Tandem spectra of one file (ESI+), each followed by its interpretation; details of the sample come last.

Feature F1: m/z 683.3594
# strong
70.0659 [C4H8N+] / 169.1341 [C9H17N2O+] / 197.1290 [C10H17N2O2+] / 199.1084 [C9H15N2O3+] / 227.1034 [C10H15N2O4+] / 259.0929 [C10H15N2O6+] / 374.1566
# weak
57.0343 / 72.0816 [C4H10N+] / 73.0292 / 81.0341 / 84.0452 [C4H6NO+] / 84.0814 / 85.0290 / 86.0972 [C5H12N+] / 97.0290 / 102.0555 [C4H8NO2+] / 110.0719 [C5H8N3+] / 116.0713 [C5H10NO2+] / 120.0815 / 128.0708 / 136.0760 / 156.0774 / 162.1034 / 183.1499 [C10H19N2O+] / 211.1442 [C11H19N2O2+] / 213.1244 / 227.0777 / 241.0828 / 245.1145 / 277.1040 [C10H17N2O7+] / 310.1201 / 310.2133 [C16H28N3O3+] / 340.1887 / 356.1461 / 487.2407 [C21H35N4O9+]
Assignment: Ion C31H51N6O11+, likely [M+H]+ of C31H50N6O11; structure open. Retention time: 7.3 min.

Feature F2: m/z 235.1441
# strong
217.1343 [C13H17N2O+ (loss of H2O)] / 235.1452 [C13H19N2O2+ (precursor)]
# weak
60.0452 / 70.0659 [C4H8N+] / 74.0609 [C3H8NO+] / 81.0342 / 86.0972 / 96.0450 / 109.0289 / 111.0557 / 120.0813 [C8H10N+] / 122.0606 [C7H8NO+] / 136.0762 [C8H10NO+ (loss of C5H9NO)] / 147.0441 / 159.0924 [C10H11N2+ (loss of C3H8O2)] / 161.0605 / 162.0910 / 163.0873 [C9H11N2O+ (loss of C4H8O)] / 174.1154 / 175.1238 [C11H15N2+ (loss of C2H4O2)] / 176.1075 [C11H14NO+ (loss of C2H5NO)] / 180.0658 / 184.0578 / 187.1235 [C12H15N2+ (loss of CH4O2)] / 189.0554 / 189.1048 / 190.0509 / 190.0871 [C11H12NO2+ (loss of C2H7N)] / 194.0817 / 207.1140 [C11H15N2O2+ (loss of C2H4)] / 217.0509 / 217.0975 / 217.1049 / 218.0455 / 218.0818 / 218.1359
Assignment: The ion is C13H19N2O2+. Retention time: 7.3 min.

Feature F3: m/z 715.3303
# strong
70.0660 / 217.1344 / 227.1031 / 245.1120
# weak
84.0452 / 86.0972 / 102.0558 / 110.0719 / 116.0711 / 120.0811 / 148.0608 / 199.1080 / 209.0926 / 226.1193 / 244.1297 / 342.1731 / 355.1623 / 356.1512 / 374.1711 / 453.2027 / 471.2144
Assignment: No annotation. Retention time: 7.3 min.

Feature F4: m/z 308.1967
# strong
177.0545 / 308.1994 [C16H26N3O3+ (precursor)]
# weak
69.0343 [C4H5O+] / 70.0660 [C4H8N+] / 85.0292 / 96.0451 [C5H6NO+] / 97.0291 [C5H5O2+] / 110.0606 / 114.0555 / 115.0395 / 116.0712 [C5H10NO2+] / 117.0749 / 145.0289 [C9H5O2+] / 149.0715 / 244.1447 [C14H18N3O+ (loss of C2H8O2)] / 262.1075 / 262.1919 [C15H24N3O+ (loss of CH2O2)] / 290.1035 / 290.1505 / 291.1362
Assignment: Best ion formula, uncertain: C16H26N3O3+. Retention time: 7.3 min.

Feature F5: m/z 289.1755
# strong
84.0815 [C5H10N+] / 86.0972 [C5H12N+] / 130.0867 [C6H12NO2+] / 243.1711 [C12H23N2O3+ (loss of CH2O2)]
# weak
70.0660 / 72.0816 [C4H10N+] / 81.0342 / 84.0451 / 87.1004 / 96.0451 / 102.0921 [C5H12NO+] / 118.0869 [C5H12NO2+] / 128.1075 / 132.1024 [C6H14NO2+] / 134.0452 / 150.0919 / 156.1021 / 158.0817 / 164.1192 / 176.0922 / 186.1681 / 197.1652 [C11H21N2O+ (loss of C2H4O4)] / 243.1124 / 244.0948 / 244.1736 / 271.1070 / 271.1582 / 272.0923
Assignment: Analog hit: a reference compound | CC(C)C(NCC(=O)NC(C(=O)O)C(C)C)C(=O)O | [M+H]+ | delta +14.0157 | +CH2. So [M+H]+ of C13H24N2O5. The scaffold is a hypothesis. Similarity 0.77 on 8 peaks. Retention time: 7.3 min.

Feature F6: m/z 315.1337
# strong
96.0451 [C5H6NO+] / 315.1343 [C17H19N2O4+ (precursor)]
# weak
70.0659 [C4H8N+] / 72.0817 [C4H10N+] / 81.0343 [C5H5O+] / 86.0972 [C5H12N+] / 90.0550 / 97.0291 [C5H5O2+] / 120.0814 [C8H10N+] / 146.0596 / 146.0968 [C10H12N+] / 156.0657 [C7H10NO3+] / 156.1017 [C8H14NO2+] / 158.1171 / 160.0755 [C10H10NO+] / 174.0909 / 183.1134 [C9H15N2O2+] / 188.0715 [C11H10NO2+] / 189.0539 / 192.1024 [C11H14NO2+] / 197.1291 / 198.1322 / 201.1234 / 209.0707 / 225.1242 / 251.1410 / 267.1334 / 269.0910 / 269.1267 / 271.1087 [C15H15N2O3+ (loss of C2H4O)] / 271.1669 / 279.1337 / 297.0891 / 297.1230 / 297.1484 / 298.1069
Assignment: The ion is C17H19N2O4+. Retention time: 7.4 min.
Structure candidates for C17H19N2O4 [M]+, most likely first: 0.22 CC(C(=O)NC(Cc1ccccc1)C(=O)O)[n+]1cccc(O)c1 (in silico); 0.78 something else

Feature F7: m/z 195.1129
# strong
195.1131 [C10H15N2O2+ (precursor)]
# weak
70.0659 [C4H8N+] / 89.0604 / 98.0607 [C5H8NO+ (loss of C5H7NO)] / 108.0450 [C6H6NO+ (loss of C4H9NO)] / 113.9643 / 123.0920 / 133.0294 / 135.0920 [C8H11N2+ (loss of C2H4O2)] / 136.0761 / 147.0921 [C9H11N2+ (loss of CH4O2)] / 149.1077 [C9H13N2+ (loss of CH2O2)] / 150.0553 / 150.0920 / 159.0921 [C10H11N2+ (loss of 2 H2O)] / 164.0949 / 165.1030 [C9H13N2O+ (loss of CH2O)] / 177.0544 / 177.1028 [C10H13N2O+ (loss of H2O)] / 178.0502 / 178.0866 [C10H12NO2+ (loss of NH3)] / 185.0715
Assignment: The ion is C10H15N2O2+. Retention time: 7.4 min.

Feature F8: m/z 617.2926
# strong
70.0659 [C4H8N+] / 101.0716 [C4H9N2O+] / 199.1080 [C9H15N2O3+] / 227.1034 [C10H15N2O4+] / 263.1396 [C14H19N2O3+] / 355.1619 [C15H23N4O6+]
# weak
71.0692 / 72.0817 [C4H10N+] / 84.0452 [C4H6NO+] / 84.0816 / 85.0292 / 86.0973 [C5H12N+] / 102.0556 / 110.0721 [C5H8N3+] / 116.0712 [C5H10NO2+] / 120.0812 [C8H10N+] / 166.0870 [C9H12NO2+] / 177.0551 / 181.0978 [C9H13N2O2+] / 208.1091 [C10H14N3O2+] / 209.0926 [C10H13N2O3+] / 226.1194 [C10H16N3O3+] / 233.1294 [C13H17N2O2+] / 234.1328 / 240.0990 / 244.1300 [C10H18N3O4+] / 245.1147 / 258.1090 [C10H16N3O5+] / 279.1355 [C14H19N2O4+] / 280.1375 / 320.1248 / 327.1694 / 338.1357 / 373.1889 [C19H25N4O4+] / 376.1881 / 377.1908
Assignment: The ion is C29H41N6O9+. Another ion of the same compound would help confirm this. Retention time: 7.4 min.

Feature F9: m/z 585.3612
# strong
70.0660 [C4H8N+] / 86.0972 [C5H12N+] / 215.1398 [C10H19N2O3+] / 272.1616 [C12H22N3O4+]
# weak
72.0816 [C4H10N+] / 81.0341 / 84.0452 [C4H6NO+] / 84.0814 [C5H10N+] / 85.0290 / 97.0289 / 102.0554 / 110.0719 [C5H8N3+] / 115.0872 [C5H11N2O+] / 116.0712 [C5H10NO2+] / 120.0811 / 126.0549 / 127.0872 [C6H11N2O+] / 136.0758 / 155.0820 [C7H11N2O2+] / 156.0776 / 169.1344 [C9H17N2O+] / 185.1653 [C10H21N2O+] / 213.1239 / 213.1603 [C11H21N2O2+] / 217.1338 / 226.1194 / 227.1033 [C10H15N2O4+] / 244.1299 [C10H18N3O4+] / 245.1310 / 256.1303 [C11H18N3O4+] / 327.2028 [C14H31O8+] / 341.1850 / 353.2191 / 355.1995 / 373.2112 / 567.1861
Assignment: Ion C27H49N6O8+, likely [M+H]+ of C27H48N6O8; structure open. Retention time: 7.4 min.

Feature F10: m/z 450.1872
# strong
70.0659 [C4H8N+] / 178.0867 [C10H12NO2+] / 245.1138 [C10H17N2O5+] / 450.1822
# weak
72.0816 [C4H10N+] / 84.0450 / 86.0972 [C5H12N+] / 97.0288 / 98.0608 [C5H8NO+] / 110.0718 [C5H8N3+] / 116.0711 [C5H10NO2+] / 120.0813 / 126.0554 / 128.0711 [C6H10NO2+] / 130.0867 / 132.0812 / 140.0711 / 144.1022 [C7H14NO2+] / 148.0609 / 154.0866 / 182.0821 / 192.0866 / 225.1342 / 227.1038 / 234.1344 [C10H20NO5+] / 257.1125 / 273.1356 / 275.1402 [C15H19N2O3+] / 279.1350 [C14H19N2O4+] / 291.1450 [C13H23O7+] / 303.1339 / 307.2031 / 319.1413 / 321.1435 / 390.1163 / 432.1669
Assignment: Ion C21H28N3O8+, likely [M+H]+ of C21H27N3O8; structure open. Retention time: 7.4 min.

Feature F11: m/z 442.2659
# strong
70.0659 [C4H8N+] / 72.0816 [C4H10N+] / 86.0971 [C5H12N+] / 110.0718 [C5H8N3+] / 116.0712 [C5H10NO2+] / 177.0551 [C10H9O3+] / 178.0588 / 214.1193 [C9H16N3O3+] / 228.1352 [C10H18N3O3+] / 358.1855 [C15H26N4O6+•]
# weak
73.0291 [C3H5O2+] / 81.0341 [C5H5O+] / 84.0450 [C4H6NO+] / 84.0815 [C5H10N+] / 97.0293 [C5H5O2+] / 102.0560 [C4H8NO2+] / 102.0919 [C5H12NO+] / 111.0445 [C6H7O2+] / 120.0814 [C8H10N+] / 130.0503 [C5H8NO3+] / 156.0776 [C6H10N3O2+] / 183.1500 [C10H19N2O+] / 186.1248 [C8H16N3O2+] / 197.0926 [C9H13N2O3+] / 200.1400 [C9H18N3O2+] / 211.1097 / 213.1241 [C10H17N2O3+] / 216.1245 / 229.1555 [C11H21N2O3+] / 249.1249 [C13H17N2O3+] / 256.0974 / 267.1360 [C13H19N2O4+] / 274.1079 / 424.1381 / 424.1977 / 425.1749
Assignment: Ion C20H36N5O6+, likely [M+H]+ of C20H35N5O6; structure open. Retention time: 7.4 min.

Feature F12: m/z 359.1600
# strong
70.0659 [C4H8N+] / 72.0816 [C4H10N+] / 86.0971 [C5H12N+] / 96.0450 [C5H6NO+] / 116.0711 [C5H10NO2+] / 121.0653 [C8H9O+] / 217.1342 [C13H17N2O+] / 359.1628 [C19H23N2O5+ (precursor)]
# weak
71.0692 / 83.0499 [C5H7O+] / 84.0451 [C4H6NO+] / 88.0400 [C3H6NO2+] / 98.0607 [C5H8NO+] / 103.0548 / 105.0704 [C8H9+] / 115.0871 [C5H11N2O+] / 120.0812 [C8H10N+] / 131.0497 / 132.1023 [C6H14NO2+] / 143.1183 [C7H15N2O+] / 147.0442 [C9H7O2+] / 153.0551 [C8H9O3+] / 158.0972 [C11H12N+] / 171.1133 [C8H15N2O2+] / 185.1653 / 189.1239 [C8H17N2O3+] / 201.1240 [C9H17N2O3+] / 208.0605 [C10H10NO4+] / 213.1238 [C10H17N2O3+] / 218.1180 [C13H16NO2+] / 222.1130 [C12H16NO3+] / 236.1286 [C13H18NO3+] / 245.1304 [C14H17N2O2+] / 263.1395 [C14H19N2O3+ (loss of C5H4O2)] / 264.1228 / 342.1347 [C19H20NO5+ (loss of NH3)]
Assignment: Level 4: C19H23N2O5+. Retention time: 7.4 min.

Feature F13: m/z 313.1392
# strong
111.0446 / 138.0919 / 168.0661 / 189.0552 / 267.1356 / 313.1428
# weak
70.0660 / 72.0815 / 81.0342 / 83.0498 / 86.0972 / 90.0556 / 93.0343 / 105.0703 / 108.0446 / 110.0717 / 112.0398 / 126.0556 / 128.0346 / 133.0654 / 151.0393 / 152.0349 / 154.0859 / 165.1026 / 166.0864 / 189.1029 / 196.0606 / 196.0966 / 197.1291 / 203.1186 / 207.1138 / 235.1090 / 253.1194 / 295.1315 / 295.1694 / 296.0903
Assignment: Unassigned. Retention time: 7.4 min.

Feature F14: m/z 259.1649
# strong
84.0452 [C4H6NO+] / 84.0816 [C5H10N+] / 100.1127 [C6H14N+] / 112.0764 [C6H10NO+] / 120.0813 [C8H10N+] / 129.1027 [C6H13N2O+] / 157.0611 [C6H9N2O3+] / 185.1290 [C9H17N2O2+ (loss of C3H6O2)] / 213.1238 [C10H17N2O3+ (loss of C2H6O)] / 231.1135
# weak
57.0707 [C4H9+] / 70.0659 [C4H8N+] / 81.0342 [C5H5O+] / 83.0499 [C5H7O+] / 86.0971 [C5H12N+] / 97.0293 [C5H5O2+] / 98.0323 / 99.0447 [C5H7O2+] / 100.0764 [C5H10NO+] / 129.0667 [C5H9N2O2+] / 130.0870 [C6H12NO2+] / 132.0664 [C5H10NO3+] / 143.0583 / 144.0616 / 145.0611 [C5H9N2O3+] / 147.1125 [C6H15N2O2+] / 165.1103 / 167.1185 [C9H15N2O+ (loss of C3H8O3)] / 175.1083 [C7H15N2O3+ (loss of C5H8O)] / 211.1169 / 214.0857 / 214.1441 [C11H20NO3+ (loss of CH3NO)] / 241.0981 / 242.0822 / 242.1386 / 245.1059
Assignment: The ion is C12H23N2O4+. Retention time: 7.4 min.

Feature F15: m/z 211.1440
# strong
211.1445 [C11H19N2O2+ (precursor)]
# weak
70.0658 [C4H8N+] / 86.0972 [C5H12N+] / 97.0766 [C5H9N2+] / 123.0919 [C7H11N2+ (loss of C4H8O2)] / 147.0921 [C9H11N2+ (loss of C2H8O2)] / 151.0871 [C8H11N2O+ (loss of C3H8O)] / 165.0685 / 165.1027 [C9H13N2O+ (loss of C2H6O)] / 166.0865 [C9H12NO2+ (loss of C2H7N)] / 176.1075 [C11H14NO+ (loss of H2O + NH3)] / 183.1502 [C10H19N2O+ (loss of CO)] / 193.0977 / 194.0819 / 194.1175 [C11H16NO2+ (loss of NH3)]
Assignment: The ion is C11H19N2O2+. Retention time: 7.4 min.
Structure candidates for C11H18N2O2 [M+H]+, most likely first: 0.13 Cyclo(proline-leucine), CC(C)CC1NC(=O)C2CCCN2C1=O; 0.87 something else

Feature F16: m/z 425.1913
# strong
70.0660 [C4H8N+] / 264.1234 [C14H18NO4+] / 341.1504 [C19H21N2O4+ (loss of CH8O4)] / 389.1721 [C20H25N2O6+ (loss of 2 H2O)]
# weak
72.0816 [C4H10N+] / 81.0343 [C5H5O+] / 86.0973 [C5H12N+] / 110.0714 / 114.0553 / 116.0712 [C5H10NO2+] / 120.0812 [C8H10N+] / 128.0710 [C6H10NO2+] / 161.0599 / 194.0811 / 196.0971 [C10H14NO3+] / 198.0922 [C13H12NO+] / 213.1238 [C10H17N2O3+] / 214.1073 / 222.0841 / 228.1032 / 232.1189 [C10H18NO5+] / 242.1008 / 244.0981 [C14H14NO3+] / 245.1300 [C14H17N2O2+] / 246.1130 [C14H16NO3+] / 247.1208 / 263.1396 [C14H19N2O3+] / 275.1398 [C15H19N2O3+] / 282.1360 / 292.1191 / 293.1507 / 353.1506 / 365.1541 / 371.1604 [C17H25NO8+•] / 407.1844 [C20H27N2O7+ (loss of H2O)]
Assignment: Ion C20H29N2O8+, likely [M+H]+ of C20H28N2O8; structure open. Retention time: 7.4 min.
Structure candidates for C20H28N2O8 [M+H]+, most likely first: 0.10 O=C(CNC(Cc1ccccc1)C(=O)N1CCCC1C(=O)O)C(O)C(O)C(O)CO (in silico); 0.03 O=C(O)C1CCCN1C(=O)C(Cc1ccccc1)NCC1(O)OC(CO)C(O)C1O (in silico); 0.87 something else

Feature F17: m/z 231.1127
# strong
158.0967 [C11H12N+ (loss of C2H3NO2)] / 188.0710 [C11H10NO2+ (loss of C2H5N)] / 214.0868 [C13H12NO2+ (loss of NH3)] / 231.1135 [C13H15N2O2+ (precursor)]
# weak
56.0503 [C3H6N+] / 72.0815 / 74.0244 [C2H4NO2+] / 86.0972 / 102.0555 [C4H8NO2+] / 128.1075 / 130.0655 [C9H8N+ indolylmethyl (quinolinium)] / 144.0812 [C10H10N+ (loss of C3H5NO2)] / 146.0603 [C9H8NO+ (loss of C4H7NO)] / 148.0608 / 154.0655 [C11H8N+ (loss of C2H7NO2)] / 157.0889 / 159.1016 / 168.0813 [C12H10N+ (loss of CH5NO2)] / 185.1085 [C12H13N2+ (loss of CH2O2)] / 189.1027
Assignment: Tetrahydroharman-3-carboxylic acid, C13H14N2O2, [M+H]+, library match (level 2). SMILES C(=O)(O)C1Cc2c([nH]c3ccccc23)C(C)N1. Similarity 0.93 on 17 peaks. Retention time: 7.4 min.

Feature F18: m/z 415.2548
# strong
72.0816 [C4H10N+] / 116.0711 [C5H10NO2+]
# weak
55.0551 / 70.0660 [C4H8N+] / 86.0972 [C5H12N+] / 110.0720 / 144.1022 / 173.1291 / 183.1134 [C9H15N2O2+] / 201.1240 [C9H17N2O3+] / 215.1397 [C10H19N2O3+] / 282.1819 [C14H24N3O3+] / 355.1293 / 397.1465
Assignment: Ion C19H35N4O6+, likely [M+H]+ of C19H34N4O6; structure open. Retention time: 7.4 min.
Structure candidates for C19H34N4O6 [M+H]+, most likely first: 0.16 CCC(C)C(N)C(=O)NC(CO)C(=O)NC(C(=O)N1CCCC1C(=O)O)C(C)C (in silico); 0.84 something else

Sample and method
Source given for the study: cereal vinegar sediment (food)
MS platform: Q Exactive HF-X
Preparation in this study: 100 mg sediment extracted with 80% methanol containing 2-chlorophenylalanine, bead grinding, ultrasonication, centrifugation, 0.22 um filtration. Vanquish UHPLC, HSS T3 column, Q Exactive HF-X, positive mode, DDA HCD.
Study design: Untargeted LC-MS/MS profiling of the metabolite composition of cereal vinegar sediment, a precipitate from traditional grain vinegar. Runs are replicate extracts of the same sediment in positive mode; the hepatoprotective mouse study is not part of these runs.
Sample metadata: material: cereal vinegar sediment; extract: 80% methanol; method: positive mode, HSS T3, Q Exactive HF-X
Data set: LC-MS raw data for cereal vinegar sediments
